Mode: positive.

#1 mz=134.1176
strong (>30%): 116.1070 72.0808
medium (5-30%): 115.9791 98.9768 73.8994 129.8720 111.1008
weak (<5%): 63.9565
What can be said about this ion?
C6H16NO2+; most likely C6H15NO2 as [M+H]+. No structure assigned. Confidence 0.92. Retention time: 1788 s.
Structure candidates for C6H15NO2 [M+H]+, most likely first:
  10% Ethyl diethanolamine, CCN(CCO)CCO
  90% not listed
Fragment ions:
  72.0808 = C4H10N+ loss of C2H6O2
  116.1070 = C6H14NO+ loss of H2O

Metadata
Source given for the study: environmental samples
Mass spectrometer: LTQ Orbitrap Velos Pro
Run details: material: stream water; setting: West Elk stream; health: hydraulic fracturing unimpacted; time: day 21; treatment: DBNPA biocide; microcosm type: biotic
Data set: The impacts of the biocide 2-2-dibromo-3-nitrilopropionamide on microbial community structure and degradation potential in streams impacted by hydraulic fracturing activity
